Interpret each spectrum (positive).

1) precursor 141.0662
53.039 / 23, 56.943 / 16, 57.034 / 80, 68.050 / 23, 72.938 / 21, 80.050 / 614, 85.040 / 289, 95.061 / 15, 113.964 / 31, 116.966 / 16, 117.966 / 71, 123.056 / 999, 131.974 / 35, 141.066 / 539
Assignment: Likely formula C6H8N2O2 ([M+H]+, ion C6H9N2O2+). tR 1.8 min.
Peak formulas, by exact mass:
141.066 precursor
123.056 C6H7N2O+ (loss of H2O)
85.040 C3H5N2O+ (loss of C3H4O)
80.050 C5H6N+ (loss of CH3NO2)
57.034 C3H5O+ (loss of C3H4N2O)
Chance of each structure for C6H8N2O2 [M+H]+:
4-propanoyl-1,3-dihydroimidazol-2-one, CCC(=O)c1c[nH]c(=O)[nH]1, p=0.07
4-propanoyl-1,2-dihydropyrazol-3-one, CCC(=O)c1c[nH][nH]c1=O, p=0.03
other, p=0.90

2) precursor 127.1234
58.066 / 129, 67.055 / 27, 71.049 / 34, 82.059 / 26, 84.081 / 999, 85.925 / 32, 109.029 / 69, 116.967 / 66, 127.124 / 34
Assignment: Ion formula C7H15N2+; adduct and structure open. tR 2.2 min.
Peak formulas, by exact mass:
127.124 precursor
84.081 C5H10N+ (loss of C2H5N)
58.066 C3H8N+ (loss of C4H7N)

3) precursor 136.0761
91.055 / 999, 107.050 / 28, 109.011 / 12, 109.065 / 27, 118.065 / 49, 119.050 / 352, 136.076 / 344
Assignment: Ion formula C8H10NO+; adduct and structure open. May be an in-source fragment. tR 1.7 min.
Peak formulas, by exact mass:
136.076 precursor
119.050 C8H7O+ (loss of NH3)
118.065 C8H8N+ (loss of H2O)
91.055 C7H7+ (loss of CH3NO)

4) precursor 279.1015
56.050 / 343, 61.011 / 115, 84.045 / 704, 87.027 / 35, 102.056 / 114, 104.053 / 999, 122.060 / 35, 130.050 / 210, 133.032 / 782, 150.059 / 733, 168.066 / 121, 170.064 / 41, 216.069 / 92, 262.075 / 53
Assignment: [M+H]+ of gamma-Glutamylmethionine (C10H18N2O5S); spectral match. CSCCC(NC(=O)CCC(N)C(=O)O)C(=O)O. Compound class: Carboxylic acids and derivatives. tR 1.5 min.
Peak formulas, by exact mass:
262.075 C10H16NO5S+ (loss of NH3)
216.069 C9H14NO3S+ (loss of CH5NO2)
170.064 C8H12NOS+
168.066 C8H10NO3+
150.059 C5H12NO2S+ (piece *NC(CCSC)C(=O)O)
133.032 C5H9O2S+ (piece *C(CCSC)C(=O)O)
130.050 C5H8NO3+ (piece *C(=O)CCC(N)C(=O)O)
122.060 C7H8NO+
104.053 C4H10NS+
102.056 C4H8NO2+ (piece *CCC(N)C(=O)O)
87.027 C4H7S+
84.045 C4H6NO+
61.011 C2H5S+
56.050 C3H6N+

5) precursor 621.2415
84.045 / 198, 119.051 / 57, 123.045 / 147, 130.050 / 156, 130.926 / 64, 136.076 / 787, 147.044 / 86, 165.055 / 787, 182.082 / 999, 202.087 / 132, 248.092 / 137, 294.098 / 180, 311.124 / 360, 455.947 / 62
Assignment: Ion formula C28H37N4O12+; adduct and structure open. Class: Carboxylic acids and derivatives. tR 1.7 min.
Peak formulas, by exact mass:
294.098 C14H16NO6+
248.092 C11H12N4O3+•
202.087 C12H12NO2+
182.082 C9H12NO3+
165.055 C9H9O3+
147.044 C9H7O2+
136.076 C8H10NO+
130.050 C5H8NO3+
123.045 C7H7O2+
84.045 C4H6NO+
Chance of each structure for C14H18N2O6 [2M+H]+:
Glutamyltyrosine, NC(CCC(=O)NC(Cc1ccc(O)cc1)C(=O)O)C(=O)O, p=0.30
other, p=0.70

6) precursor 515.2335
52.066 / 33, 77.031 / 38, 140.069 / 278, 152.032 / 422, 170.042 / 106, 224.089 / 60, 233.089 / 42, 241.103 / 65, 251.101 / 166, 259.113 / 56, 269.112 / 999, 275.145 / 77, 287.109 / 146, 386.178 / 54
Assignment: Ion formula C20H36N4NaO10+; adduct and structure open. Another ion of the same compound would help confirm this. tR 1.4 min.
Peak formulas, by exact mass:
386.178 C13H28N3O10+
269.112 C10H18N2NaO5+
251.101 C10H16N2NaO4+
233.089 C7H13N4O5+
224.089 C6H14N3O6+
152.032 C5H7NNaO3+
140.069 C5H11NNaO2+

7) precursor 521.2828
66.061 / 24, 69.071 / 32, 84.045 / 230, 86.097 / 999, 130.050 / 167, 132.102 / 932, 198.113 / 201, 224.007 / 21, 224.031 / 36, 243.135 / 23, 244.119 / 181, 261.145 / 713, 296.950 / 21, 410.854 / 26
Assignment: Ion formula C22H41N4O10+; adduct and structure open. Class: Carboxylic acids and derivatives. tR 2.1 min.
Peak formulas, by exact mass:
261.145 C11H21N2O5+
244.119 C11H18NO5+
198.113 C10H16NO3+
132.102 C6H14NO2+
130.050 C5H8NO3+
86.097 C5H12N+
84.045 C4H6NO+

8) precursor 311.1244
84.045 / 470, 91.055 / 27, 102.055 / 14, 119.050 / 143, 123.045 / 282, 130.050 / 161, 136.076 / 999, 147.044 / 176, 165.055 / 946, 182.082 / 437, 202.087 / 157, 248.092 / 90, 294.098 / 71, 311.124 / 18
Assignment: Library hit: Glutamyltyrosine; C14H18N2O6; [M+H]+; NC(CCC(=O)NC(Cc1ccc(O)cc1)C(=O)O)C(=O)O. Belongs to Carboxylic acids and derivatives. tR 1.8 min.
Peak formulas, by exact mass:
311.124 precursor
294.098 C14H16NO6+ (loss of NH3)
248.092 C13H14NO4+ (loss of CH5NO2)
202.087 C12H12NO2+
182.082 C9H12NO3+ (piece *NC(Cc1ccc(O)cc1)C(=O)O)
165.055 C9H9O3+ (piece *C(Cc1ccc(O)cc1)C(=O)O)
147.044 C9H7O2+
136.076 C8H10NO+ tyrosine immonium
130.050 C5H8NO3+ (piece *C(=O)CCC(N)C(=O)O)
123.045 C7H7O2+
119.050 C8H7O+
91.055 C7H7+ benzyl/tropylium
84.045 C4H6NO+

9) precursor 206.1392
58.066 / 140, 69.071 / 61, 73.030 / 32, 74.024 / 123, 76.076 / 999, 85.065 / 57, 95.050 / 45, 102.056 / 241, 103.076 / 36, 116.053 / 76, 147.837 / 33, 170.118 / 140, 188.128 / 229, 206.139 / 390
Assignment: C9H19NO4, seen as [M+H]+. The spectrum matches Dexpanthenol, CC(C)(CO)C(O)C(=O)NCCCO (MSI level 2). Compound class: Lipids and lipid-like molecules / Fatty Acyls. tR 1.7 min.
Peak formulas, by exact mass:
206.139 precursor
188.128 C9H18NO3+ (loss of H2O)
170.118 C9H16NO2+ (loss of 2 H2O)
103.076 C5H11O2+ (piece *C(O)C(C)(C)CO)
102.056 C4H8NO2+ (piece *C(=O)NCCCO)
95.050 C6H7O+
85.065 C5H9O+
76.076 C3H10NO+
74.024 C2H4NO2+
69.071 C5H9+
58.066 C3H8N+

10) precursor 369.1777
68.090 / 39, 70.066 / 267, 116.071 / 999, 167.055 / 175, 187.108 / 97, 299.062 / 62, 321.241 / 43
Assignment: Likely formula C16H24N4O6 ([M+H]+, ion C16H25N4O6+). tR 2.1 min.
Peak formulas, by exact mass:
187.108 C8H15N2O3+
167.055 C5H11O6+
116.071 C5H10NO2+
70.066 C4H8N+
Chance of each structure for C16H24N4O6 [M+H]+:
CC(NC(=O)C1CCC(=O)N1)C(=O)NC(C)C(=O)N1CCCC1C(=O)O (in silico), p=0.20
other, p=0.80

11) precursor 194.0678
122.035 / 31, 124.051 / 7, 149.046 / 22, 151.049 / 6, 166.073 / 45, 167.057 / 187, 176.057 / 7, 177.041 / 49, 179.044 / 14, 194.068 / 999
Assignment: Likely formula C7H7N5O2 ([M+H]+, ion C7H8N5O2+). Class: Pteridines and derivatives. tR 1.7 min.
Peak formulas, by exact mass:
194.068 precursor
177.041 C7H5N4O2+ (loss of NH3)
167.057 C6H7N4O2+ (loss of HCN)
166.073 C6H8N5O+ (loss of CO)
149.046 C6H5N4O+ (loss of CH3NO)
122.035 C5H4N3O+ (loss of C2H4N2O)
Chance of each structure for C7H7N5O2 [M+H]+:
6-(hydroxymethyl)-2-imino-1H-pteridin-4-ol, N=c1nc(O)c2nc(CO)cnc2[nH]1, p=0.43
2-amino-3-methyl-5H-pteridine-4,6-dione, Cn1c(N)nc2ncc(=O)[nH]c2c1=O, p=0.08
2-amino-7-methyl-3,5-dihydropteridine-4,6-dione, Cc1nc2[nH]c(=N)nc(O)c2[nH]c1=O, p=0.05
2-amino-3-methyl-8H-pteridine-4,7-dione, Cn1c(N)nc2[nH]c(=O)cnc2c1=O, p=0.03
other, p=0.41

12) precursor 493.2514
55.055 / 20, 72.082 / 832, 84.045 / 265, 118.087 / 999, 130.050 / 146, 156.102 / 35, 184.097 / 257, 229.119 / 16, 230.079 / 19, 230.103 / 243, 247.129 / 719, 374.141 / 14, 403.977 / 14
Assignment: Ion formula C20H37N4O10+; adduct and structure open. Class: Carboxylic acids and derivatives. tR 1.4 min.
Peak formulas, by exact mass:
247.129 C10H19N2O5+
230.103 C10H16NO5+
184.097 C9H14NO3+
130.050 C5H8NO3+
118.087 C5H12NO2+
84.045 C4H6NO+
72.082 C4H10N+

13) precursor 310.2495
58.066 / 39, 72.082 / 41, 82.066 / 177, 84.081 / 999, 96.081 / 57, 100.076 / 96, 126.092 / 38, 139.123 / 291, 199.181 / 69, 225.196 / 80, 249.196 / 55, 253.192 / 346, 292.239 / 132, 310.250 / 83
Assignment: Likely formula C17H31N3O2 ([M+H]+, ion C17H32N3O2+). tR 1.5 min.
Peak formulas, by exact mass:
310.250 precursor
292.239 C17H30N3O+ (loss of H2O)
253.192 C14H25N2O2+ (loss of C3H7N)
249.196 C15H25N2O+ (loss of C2H7NO)
225.196 C13H25N2O+ (loss of C4H7NO)
199.181 C11H23N2O+
139.123 C8H15N2+
100.076 C5H10NO+
96.081 C6H10N+
84.081 C5H10N+
82.066 C5H8N+
72.082 C4H10N+

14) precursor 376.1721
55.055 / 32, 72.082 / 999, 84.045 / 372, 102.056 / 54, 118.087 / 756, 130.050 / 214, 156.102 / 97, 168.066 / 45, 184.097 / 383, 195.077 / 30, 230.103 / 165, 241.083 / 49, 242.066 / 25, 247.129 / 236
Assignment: Likely formula C15H25N3O8 ([M+H]+, ion C15H26N3O8+). Class: Carboxylic acids and derivatives. tR 1.7 min.
Peak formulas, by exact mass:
247.129 C10H19N2O5+
241.083 C10H13N2O5+
230.103 C10H16NO5+
184.097 C9H14NO3+
168.066 C8H10NO3+
156.102 C8H14NO2+
130.050 C5H8NO3+
118.087 C5H12NO2+
102.056 C4H8NO2+
84.045 C4H6NO+
72.082 C4H10N+
Chance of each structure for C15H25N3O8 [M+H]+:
CC(C)C(NC(=O)CCC(NC(=O)CCC(N)C(=O)O)C(=O)O)C(=O)O (in silico), p=0.19
other, p=0.81

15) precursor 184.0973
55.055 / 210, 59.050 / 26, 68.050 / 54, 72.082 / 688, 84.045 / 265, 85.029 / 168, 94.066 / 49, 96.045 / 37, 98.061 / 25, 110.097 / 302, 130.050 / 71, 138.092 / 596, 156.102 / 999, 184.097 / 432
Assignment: Ion formula C9H14NO3+; adduct and structure open. Class: Carboxylic acids and derivatives. May be an in-source fragment. tR 1.4 min.
Peak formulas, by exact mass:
184.097 precursor
156.102 C8H14NO2+ (loss of CO)
138.092 C8H12NO+ (loss of CH2O2)
130.050 C5H8NO3+ (loss of C4H6)
110.097 C7H12N+ (loss of C2H2O3)
94.066 C6H8N+ (loss of C3H6O3)
85.029 C4H5O2+ (loss of C5H9NO)
84.045 C4H6NO+
72.082 C4H10N+
68.050 C4H6N+
55.055 C4H7+

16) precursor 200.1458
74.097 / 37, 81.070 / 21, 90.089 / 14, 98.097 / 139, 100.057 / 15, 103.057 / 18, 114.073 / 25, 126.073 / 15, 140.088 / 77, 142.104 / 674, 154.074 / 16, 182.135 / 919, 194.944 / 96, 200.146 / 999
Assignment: Level 2: Triisopropanolamine borate | C9H18BNO3 | [M+H]+ | CC1CN2CC(C)OB(O1)OC(C)C2. tR 1.4 min.

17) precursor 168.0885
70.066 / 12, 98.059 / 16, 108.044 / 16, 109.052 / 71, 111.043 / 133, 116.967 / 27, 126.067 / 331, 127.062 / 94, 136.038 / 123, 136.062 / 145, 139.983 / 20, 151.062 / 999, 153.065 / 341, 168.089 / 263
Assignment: Ion formula C6H10N5O+; adduct and structure open. tR 1.8 min.
Peak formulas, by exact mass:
168.089 precursor
153.065 C5H7N5O+•
151.062 C6H7N4O+ (loss of NH3)
136.062 C5H6N5+ (loss of CH4O)
136.038 C5H4N4O+•
127.062 C4H7N4O+ (loss of C2H3N)
126.067 C5H8N3O+ (loss of CH2N2)
111.043 C4H5N3O+•
109.052 C4H5N4+ (loss of C2H5NO)

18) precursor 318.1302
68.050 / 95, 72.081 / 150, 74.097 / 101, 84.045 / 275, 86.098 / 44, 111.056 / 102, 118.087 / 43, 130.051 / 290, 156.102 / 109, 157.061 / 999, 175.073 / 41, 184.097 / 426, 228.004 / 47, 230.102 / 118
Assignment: Tentative composition C12H20N3O7+. tR 2.0 min.
Peak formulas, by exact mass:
184.097 C9H14NO3+
157.061 C6H9N2O3+
156.102 C8H14NO2+
130.051 C5H8NO3+
118.087 C5H12NO2+
111.056 C5H7N2O+
86.098 C5H12N+
84.045 C4H6NO+
74.097 C4H12N+
72.081 C4H10N+
68.050 C4H6N+

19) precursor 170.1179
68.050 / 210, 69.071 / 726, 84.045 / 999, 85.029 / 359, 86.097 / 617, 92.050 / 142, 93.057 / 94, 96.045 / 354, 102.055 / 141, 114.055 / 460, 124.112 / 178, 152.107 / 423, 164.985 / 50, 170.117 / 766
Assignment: Ion formula C9H16NO2+; adduct and structure open. tR 2.1 min.
Peak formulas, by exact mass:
170.117 precursor
152.107 C9H14NO+ (loss of H2O)
124.112 C8H14N+ (loss of CH2O2)
114.055 C5H8NO2+ (loss of C4H8)
102.055 C4H8NO2+ (loss of C5H8)
96.045 C5H6NO+ (loss of C4H10O)
92.050 C6H6N+ (loss of C3H10O2)
86.097 C5H12N+ (loss of C4H4O2)
85.029 C4H5O2+ (loss of C5H11N)
84.045 C4H6NO+ (loss of C5H10O)
69.071 C5H9+
68.050 C4H6N+

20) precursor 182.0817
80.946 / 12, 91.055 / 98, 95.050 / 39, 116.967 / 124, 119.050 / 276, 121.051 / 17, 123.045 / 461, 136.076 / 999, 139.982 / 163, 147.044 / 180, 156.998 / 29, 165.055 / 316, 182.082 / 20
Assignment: C9H11NO3, seen as [M+H]+. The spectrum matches Tyrosine, NC(Cc1ccc(O)cc1)C(=O)O (MSI level 2). Class: Carboxylic acids and derivatives. tR 1.7 min.
Peak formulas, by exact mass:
182.082 precursor
165.055 C9H9O3+ (loss of NH3)
147.044 C9H7O2+ (loss of H2O + NH3)
136.076 C8H10NO+ (loss of CH2O2)
123.045 C7H7O2+ (loss of C2H5NO)
119.050 C8H7O+ (loss of CH5NO2)
95.050 C6H7O+ (loss of C3H5NO2)
91.055 C7H7+ (loss of C2H5NO3)

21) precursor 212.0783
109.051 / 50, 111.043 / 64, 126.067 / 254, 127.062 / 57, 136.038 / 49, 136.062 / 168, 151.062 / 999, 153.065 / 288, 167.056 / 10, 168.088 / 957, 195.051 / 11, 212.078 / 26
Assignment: Likely formula C7H9N5O3 ([M+H]+, ion C7H10N5O3+). tR 1.9 min.
Peak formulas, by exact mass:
212.078 precursor
168.088 C6H10N5O+ (loss of CO2)
151.062 C6H7N4O+ (loss of CH3NO2)
136.062 C5H6N5+ (loss of C2H4O3)
127.062 C4H7N4O+ (loss of C3H3NO2)
126.067 C5H8N3O+ (loss of C2H2N2O2)
109.051 C4H5N4+

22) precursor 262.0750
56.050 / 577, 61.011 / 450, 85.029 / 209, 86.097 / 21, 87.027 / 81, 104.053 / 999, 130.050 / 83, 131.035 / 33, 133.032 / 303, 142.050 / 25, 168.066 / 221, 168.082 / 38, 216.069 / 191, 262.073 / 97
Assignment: Ion formula C10H16NO5S+; adduct and structure open. Class: Carboxylic acids and derivatives. tR 1.5 min.
Peak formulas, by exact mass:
262.073 precursor
216.069 C9H14NO3S+ (loss of CH2O2)
168.066 C8H10NO3+ (loss of C2H6O2S)
133.032 C5H9O2S+
130.050 C5H8NO3+
104.053 C4H10NS+
87.027 C4H7S+
85.029 C4H5O2+
61.011 C2H5S+
56.050 C3H6N+
Chance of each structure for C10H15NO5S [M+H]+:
CSCCC(NC(=O)C1CCC(=O)O1)C(=O)O (in silico), p=0.05
CSCCC(NC(=O)C1=COCCO1)C(=O)O, p=0.05
CSCCC(NC(=O)CCC(=O)C=O)C(=O)O (in silico), p=0.04
other, p=0.86

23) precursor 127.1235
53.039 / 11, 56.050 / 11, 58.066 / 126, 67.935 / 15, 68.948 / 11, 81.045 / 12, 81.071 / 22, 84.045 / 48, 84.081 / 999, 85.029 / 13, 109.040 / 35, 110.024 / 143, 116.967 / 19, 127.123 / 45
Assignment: Ion formula C7H15N2+; adduct and structure open. tR 1.7 min.
Peak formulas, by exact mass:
127.123 precursor
84.081 C5H10N+ (loss of C2H5N)
58.066 C3H8N+ (loss of C4H7N)

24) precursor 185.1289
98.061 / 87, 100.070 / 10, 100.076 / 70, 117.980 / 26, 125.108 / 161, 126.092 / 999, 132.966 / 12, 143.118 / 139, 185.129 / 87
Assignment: Ion formula C9H17N2O2+; adduct and structure open. Class: Pyrrolidines. tR 1.9 min.
Peak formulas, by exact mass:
185.129 precursor
143.118 C7H15N2O+ (loss of C2H2O)
126.092 C7H12NO+ (loss of C2H5NO)
125.108 C7H13N2+ (loss of C2H4O2)
100.076 C5H10NO+ (loss of C4H7NO)
98.061 C5H8NO+ (loss of C4H9NO)

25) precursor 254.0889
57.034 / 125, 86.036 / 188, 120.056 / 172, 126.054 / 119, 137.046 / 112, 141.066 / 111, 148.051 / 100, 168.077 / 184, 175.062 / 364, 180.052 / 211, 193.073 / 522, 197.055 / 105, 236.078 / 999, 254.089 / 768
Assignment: Likely formula C9H11N5O4 ([M+H]+, ion C9H12N5O4+). Class: Pteridines and derivatives. tR 1.5 min.
Peak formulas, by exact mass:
254.089 precursor
236.078 C9H10N5O3+ (loss of H2O)
197.055 C6H7N5O3+•
193.073 C8H9N4O2+ (loss of CH3NO2)
180.052 C6H6N5O2+ (loss of C3H6O2)
175.062 C8H7N4O+ (loss of CH5NO3)
168.077 C7H10N3O2+ (loss of C2H2N2O2)
148.051 C7H6N3O+
141.066 C6H9N2O2+
137.046 C5H5N4O+
126.054 C4H6N4O+•
120.056 C6H6N3+
57.034 C3H5O+
Chance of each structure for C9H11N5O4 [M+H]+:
CCC(=O)C1=Nc2c([nH]c(N)nc2=O)N(O)C1O (in silico), p=0.07
CC(O)C(O)C1=NC2=NC(=N)NC(=O)C2NC1=O, p=0.04
CC(O)C(=O)C1=Nc2c([nH]c(N)nc2=O)NC1O (in silico), p=0.04
other, p=0.85

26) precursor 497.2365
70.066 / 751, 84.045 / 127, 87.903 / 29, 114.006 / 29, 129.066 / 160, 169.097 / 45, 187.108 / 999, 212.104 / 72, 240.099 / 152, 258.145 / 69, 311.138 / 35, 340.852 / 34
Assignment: Likely formula C21H32N6O8 ([M+H]+, ion C21H33N6O8+). Class: Polypeptides. tR 1.8 min.
Peak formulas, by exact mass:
240.099 C10H14N3O4+
212.104 C9H14N3O3+
187.108 C8H15N2O3+
129.066 C5H9N2O2+
84.045 C4H6NO+
70.066 C4H8N+
Chance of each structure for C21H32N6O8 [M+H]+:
CC(NC(=O)C1CCCN1C(=O)C(C)NC(=O)C(CCC(N)=O)NC(=O)C1CCC(=O)N1)C(=O)O (in silico), p=0.22
other, p=0.78

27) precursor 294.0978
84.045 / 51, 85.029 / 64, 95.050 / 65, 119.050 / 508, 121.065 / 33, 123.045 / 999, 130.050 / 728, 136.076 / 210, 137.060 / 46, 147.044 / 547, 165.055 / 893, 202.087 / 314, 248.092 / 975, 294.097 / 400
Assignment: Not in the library, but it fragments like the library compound (O=C(O)C1CCCN1C(Cc1ccc(O)cc1)C(=O)O) offset by +13.9793 = +O -H2. Ion C14H16NO6+, neutral C14H15NO6. Reads as CH2 oxidized to a carbonyl. The scaffold is a hypothesis. tR 1.7 min.
Peak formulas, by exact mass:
294.097 precursor
248.092 C13H14NO4+ (loss of CH2O2)
202.087 C12H12NO2+ (loss of C2H4O4)
165.055 C9H9O3+
147.044 C9H7O2+
130.050 C5H8NO3+
123.045 C7H7O2+
119.050 C8H7O+
84.045 C4H6NO+

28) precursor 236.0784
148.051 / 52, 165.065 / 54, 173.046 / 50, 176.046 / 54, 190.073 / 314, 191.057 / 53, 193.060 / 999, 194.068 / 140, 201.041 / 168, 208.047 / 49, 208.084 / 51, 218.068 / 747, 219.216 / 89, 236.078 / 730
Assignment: Likely formula C9H9N5O3 ([M+H]+, ion C9H10N5O3+). Class: Pteridines and derivatives. tR 1.8 min.
Peak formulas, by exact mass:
236.078 precursor
218.068 C9H8N5O2+ (loss of H2O)
208.084 C8H10N5O2+ (loss of CO)
208.047 C7H6N5O3+ (loss of C2H4)
201.041 C9H5N4O2+ (loss of H2O + NH3)
194.068 C7H8N5O2+ (loss of C2H2O)
193.060 C7H7N5O2+•
191.057 C8H7N4O2+ (loss of CH3NO)
190.073 C8H8N5O+ (loss of CH2O2)
176.046 C8H6N3O2+ (loss of CH4N2O)
173.046 C8H5N4O+ (loss of CH5NO2)
148.051 C7H6N3O+ (loss of C2H4N2O2)
Chance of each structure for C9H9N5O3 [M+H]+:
2-amino-6-(1-hydroxy-2-oxopropyl)-3H-pteridin-4-one, CC(=O)C(O)c1cnc2nc(N)[nH]c(=O)c2n1, p=0.25
CC(O)=Cc1nc2c(=O)[nH]c(N)nc2[nH]c1=O, p=0.07
other, p=0.68

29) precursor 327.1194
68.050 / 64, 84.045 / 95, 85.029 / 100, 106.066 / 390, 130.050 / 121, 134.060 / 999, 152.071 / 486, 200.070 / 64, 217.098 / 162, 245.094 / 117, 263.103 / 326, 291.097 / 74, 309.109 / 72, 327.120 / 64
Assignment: Likely formula C14H18N2O7 ([M+H]+, ion C14H19N2O7+). Class: Carboxylic acids and derivatives. tR 1.7 min.
Peak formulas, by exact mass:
327.120 precursor
309.109 C14H17N2O6+ (loss of H2O)
263.103 C13H15N2O4+ (loss of CH2O2 + H2O)
245.094 C13H13N2O3+ (loss of CH6O4)
217.098 C12H13N2O2+
152.071 C8H10NO2+
134.060 C8H8NO+
130.050 C5H8NO3+
106.066 C7H8N+
85.029 C4H5O2+
84.045 C4H6NO+
68.050 C4H6N+

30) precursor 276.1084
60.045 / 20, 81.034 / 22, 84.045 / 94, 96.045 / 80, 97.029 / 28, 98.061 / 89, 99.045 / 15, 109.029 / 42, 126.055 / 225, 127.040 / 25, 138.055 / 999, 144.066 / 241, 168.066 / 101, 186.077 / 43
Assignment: Ion formula C11H18NO7+; adduct and structure open. Class: Organooxygen compounds. tR 1.6 min.
Peak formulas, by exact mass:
186.077 C8H12NO4+ (loss of C3H6O3)
168.066 C8H10NO3+
144.066 C6H10NO3+
138.055 C7H8NO2+
126.055 C6H8NO2+
109.029 C6H5O2+
98.061 C5H8NO+
96.045 C5H6NO+
84.045 C4H6NO+

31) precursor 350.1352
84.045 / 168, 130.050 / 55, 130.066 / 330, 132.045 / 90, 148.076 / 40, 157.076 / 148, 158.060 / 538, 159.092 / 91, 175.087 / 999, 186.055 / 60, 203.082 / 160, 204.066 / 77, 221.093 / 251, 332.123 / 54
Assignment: Likely formula C16H19N3O6 ([M+H]+, ion C16H20N3O6+). Class: Carboxylic acids and derivatives. tR 1.4 min.
Peak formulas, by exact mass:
221.093 C11H13N2O3+
204.066 C11H10NO3+
203.082 C11H11N2O2+
175.087 C10H11N2O+
159.092 C10H11N2+
158.060 C10H8NO+
157.076 C10H9N2+
132.045 C8H6NO+
130.066 C9H8N+
130.050 C5H8NO3+
84.045 C4H6NO+
Chance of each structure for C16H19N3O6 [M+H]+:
NC(CCC(=O)NC(CC1C(=O)Nc2ccccc21)C(=O)O)C(=O)O (in silico), p=0.14
other, p=0.86

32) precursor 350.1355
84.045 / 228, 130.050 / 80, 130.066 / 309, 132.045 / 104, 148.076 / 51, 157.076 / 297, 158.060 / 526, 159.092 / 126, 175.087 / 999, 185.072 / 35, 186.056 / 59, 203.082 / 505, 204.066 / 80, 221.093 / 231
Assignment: Likely formula C16H19N3O6 ([M+H]+, ion C16H20N3O6+). Class: Carboxylic acids and derivatives. tR 1.9 min.
Peak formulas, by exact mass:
221.093 C11H13N2O3+
204.066 C11H10NO3+
203.082 C11H11N2O2+
186.056 C11H8NO2+
175.087 C10H11N2O+
159.092 C10H11N2+
158.060 C10H8NO+
157.076 C10H9N2+
148.076 C9H10NO+
132.045 C8H6NO+
130.066 C9H8N+
130.050 C5H8NO3+
84.045 C4H6NO+
Chance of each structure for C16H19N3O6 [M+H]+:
NC(CCC(=O)NC(CC1C(=O)Nc2ccccc21)C(=O)O)C(=O)O (in silico), p=0.14
other, p=0.86

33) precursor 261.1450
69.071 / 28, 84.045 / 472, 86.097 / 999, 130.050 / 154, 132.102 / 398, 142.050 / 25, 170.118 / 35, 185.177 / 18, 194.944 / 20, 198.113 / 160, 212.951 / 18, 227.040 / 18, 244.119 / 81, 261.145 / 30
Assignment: gamma-Glutamylleucine, C11H20N2O5, [M+H]+, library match (level 2). SMILES CC(C)CC(NC(=O)CCC(N)C(=O)O)C(=O)O A positional isomer or stereoisomer could give the same spectrum. Compound class: Organic acids and derivatives / Carboxylic acids and derivatives. tR 1.7 min.
Peak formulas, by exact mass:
261.145 precursor
244.119 C11H18NO5+ (loss of NH3)
198.113 C10H16NO3+ (loss of CH5NO2)
170.118 C9H16NO2+ (loss of C2H5NO3)
142.050 C6H8NO3+
132.102 C6H14NO2+
130.050 C5H8NO3+
86.097 C5H12N+
84.045 C4H6NO+

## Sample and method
Source: Synechococcus elongatus
MS platform: Q Exactive HF
Preparation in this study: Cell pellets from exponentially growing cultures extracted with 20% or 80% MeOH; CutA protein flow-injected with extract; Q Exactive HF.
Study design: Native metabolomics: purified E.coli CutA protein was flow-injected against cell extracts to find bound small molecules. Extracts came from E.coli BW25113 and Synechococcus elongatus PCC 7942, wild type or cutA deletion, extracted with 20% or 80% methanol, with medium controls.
Extract: 80% methanol
Treatment: CutA protein flow injection
Genotype: cutA knockout
Data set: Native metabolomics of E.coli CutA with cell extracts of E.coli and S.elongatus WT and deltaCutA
